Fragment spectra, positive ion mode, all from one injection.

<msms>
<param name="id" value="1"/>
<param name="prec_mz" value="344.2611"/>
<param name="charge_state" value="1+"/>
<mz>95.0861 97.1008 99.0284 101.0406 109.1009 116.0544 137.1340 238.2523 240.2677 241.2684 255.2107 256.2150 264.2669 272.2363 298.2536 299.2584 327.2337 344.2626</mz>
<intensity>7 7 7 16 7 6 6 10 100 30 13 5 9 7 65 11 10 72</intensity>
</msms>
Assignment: C19H38NO2S+; most likely C19H37NO2S as [M+H]+. No structure assigned. Class: Carboxylic acids and derivatives. Eluted at 9.6 min.
Possible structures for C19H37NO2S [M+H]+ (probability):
CCCCCCCCCCCCCCCC1NC(C(=O)O)CS1 (in silico) 21%
other 79%
Annotated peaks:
344.2626 = C19H38NO2S+ precursor
327.2337 = C19H35O2S+ (loss of NH3)
298.2536 = C18H36NS+ (loss of CH2O2)
272.2363 = C19H30N+ (loss of H8O2S)
264.2669 = C18H34N+ (loss of CH4O2S)
240.2677 = C16H34N+
238.2523 = C16H32N+
137.1340 = C10H17+
116.0544 = C5H10NS+
109.1009 = C8H13+
101.0406 = C5H9S+
97.1008 = C7H13+
95.0861 = C7H11+

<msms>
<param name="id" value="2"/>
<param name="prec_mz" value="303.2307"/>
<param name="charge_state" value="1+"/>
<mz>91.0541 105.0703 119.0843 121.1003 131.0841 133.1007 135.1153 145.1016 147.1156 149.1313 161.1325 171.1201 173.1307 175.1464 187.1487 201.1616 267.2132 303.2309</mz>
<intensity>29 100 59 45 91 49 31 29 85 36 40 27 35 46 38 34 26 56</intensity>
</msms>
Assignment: Ion formula C20H31O2+; adduct and structure open. Eluted at 10.4 min.
Annotated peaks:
303.2309 = C20H31O2+ precursor
201.1616 = C15H21+
187.1487 = C14H19+
175.1464 = C13H19+
173.1307 = C13H17+
161.1325 = C12H17+
149.1313 = C11H17+
147.1156 = C11H15+
145.1016 = C11H13+
135.1153 = C10H15+
133.1007 = C10H13+
131.0841 = C10H11+
121.1003 = C9H13+
119.0843 = C9H11+
105.0703 = C8H9+
91.0541 = C7H7+

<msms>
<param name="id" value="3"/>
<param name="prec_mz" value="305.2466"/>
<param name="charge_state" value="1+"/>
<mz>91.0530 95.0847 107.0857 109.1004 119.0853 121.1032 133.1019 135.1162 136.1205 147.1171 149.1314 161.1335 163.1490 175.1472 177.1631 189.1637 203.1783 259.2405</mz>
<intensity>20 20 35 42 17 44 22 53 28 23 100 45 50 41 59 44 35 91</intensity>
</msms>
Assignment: Ion formula C20H33O2+; adduct and structure open. Eluted at 10.8 min.
Annotated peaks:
259.2405 = C19H31+ (loss of CH2O2)
203.1783 = C15H23+
189.1637 = C14H21+
177.1631 = C13H21+
175.1472 = C13H19+
163.1490 = C12H19+
161.1335 = C12H17+
149.1314 = C11H17+
147.1171 = C11H15+
135.1162 = C10H15+
133.1019 = C10H13+
119.0853 = C9H11+
109.1004 = C8H13+
107.0857 = C8H11+
95.0847 = C7H11+
91.0530 = C7H7+

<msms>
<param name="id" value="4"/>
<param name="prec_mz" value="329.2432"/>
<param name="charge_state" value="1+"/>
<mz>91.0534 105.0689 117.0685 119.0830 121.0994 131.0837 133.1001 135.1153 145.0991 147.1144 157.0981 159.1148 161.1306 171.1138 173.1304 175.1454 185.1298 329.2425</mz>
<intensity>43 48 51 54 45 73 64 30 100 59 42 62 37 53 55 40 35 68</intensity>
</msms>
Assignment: Level 4: C20H34O2 | [M+Na]+. Eluted at 10.9 min.

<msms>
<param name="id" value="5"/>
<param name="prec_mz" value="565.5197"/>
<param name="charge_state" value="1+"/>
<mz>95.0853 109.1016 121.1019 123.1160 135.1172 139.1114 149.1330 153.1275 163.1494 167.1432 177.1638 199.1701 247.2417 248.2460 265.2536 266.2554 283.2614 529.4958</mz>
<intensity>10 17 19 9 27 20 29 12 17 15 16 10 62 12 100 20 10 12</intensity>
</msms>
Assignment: Ion formula C36H69O4+; adduct and structure open. Class: Fatty Acyls. Eluted at 11.6 min.
Annotated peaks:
529.4958 = C36H65O2+ (loss of 2 H2O)
283.2614 = C18H35O2+
265.2536 = C18H33O+
247.2417 = C18H31+
199.1701 = C12H23O2+
177.1638 = C13H21+
167.1432 = C11H19O+
163.1494 = C12H19+
153.1275 = C10H17O+
149.1330 = C11H17+
139.1114 = C9H15O+
135.1172 = C10H15+
123.1160 = C9H15+
121.1019 = C9H13+
109.1016 = C8H13+
95.0853 = C7H11+

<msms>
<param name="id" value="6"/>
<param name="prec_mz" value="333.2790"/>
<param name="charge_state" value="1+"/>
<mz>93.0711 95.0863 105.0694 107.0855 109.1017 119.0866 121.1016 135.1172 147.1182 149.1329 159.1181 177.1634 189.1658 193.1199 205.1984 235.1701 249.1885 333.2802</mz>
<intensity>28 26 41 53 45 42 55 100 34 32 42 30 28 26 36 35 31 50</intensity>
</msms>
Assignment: Ion formula C22H37O2+; adduct and structure open. Eluted at 11.6 min.
Annotated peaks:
333.2802 = C22H37O2+ precursor
235.1701 = C15H23O2+ (loss of C7H14)
177.1634 = C13H21+
159.1181 = C12H15+
149.1329 = C11H17+
147.1182 = C11H15+
135.1172 = C10H15+
121.1016 = C9H13+
119.0866 = C9H11+
109.1017 = C8H13+
107.0855 = C8H11+
105.0694 = C8H9+
95.0863 = C7H11+
93.0711 = C7H9+

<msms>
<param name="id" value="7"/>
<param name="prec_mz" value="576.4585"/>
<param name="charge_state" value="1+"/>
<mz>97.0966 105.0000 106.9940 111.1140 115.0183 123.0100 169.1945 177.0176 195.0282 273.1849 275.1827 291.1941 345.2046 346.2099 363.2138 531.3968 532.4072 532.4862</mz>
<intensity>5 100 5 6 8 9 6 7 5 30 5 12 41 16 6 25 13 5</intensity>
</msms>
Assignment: C32H66NO5S+; most likely C32H62O5S as [M+NH4]+. No structure assigned. Class: Carboxylic acids and derivatives. Eluted at 13.4 min.
Annotated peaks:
532.4072 = C29H58NO5S+ (loss of C3H8)
291.1941 = C18H27O3+
273.1849 = C18H25O2+
169.1945 = C12H25+
123.0100 = C3H7O3S+
105.0000 = C3H5O2S+

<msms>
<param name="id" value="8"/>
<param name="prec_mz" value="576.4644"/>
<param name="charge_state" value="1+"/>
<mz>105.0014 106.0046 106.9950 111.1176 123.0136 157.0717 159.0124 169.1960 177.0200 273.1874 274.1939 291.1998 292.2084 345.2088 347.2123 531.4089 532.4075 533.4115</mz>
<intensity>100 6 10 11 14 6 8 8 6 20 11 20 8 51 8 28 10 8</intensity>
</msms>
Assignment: C32H66NO5S+; most likely C32H62O5S as [M+NH4]+. No structure assigned. Class: Carboxylic acids and derivatives. Eluted at 13.4 min.
Annotated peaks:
532.4075 = C29H58NO5S+ (loss of C3H8)
531.4089 = C30H59O5S+ (loss of C2H7N)
291.1998 = C15H31O3S+
177.0200 = C6H9O4S+
169.1960 = C12H25+
159.0124 = C6H7O3S+
111.1176 = C8H15+
105.0014 = C3H5O2S+

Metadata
Organism: Homo sapiens
MS platform: maXis
This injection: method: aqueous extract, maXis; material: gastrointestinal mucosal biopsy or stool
Study: Human dataset
Accession: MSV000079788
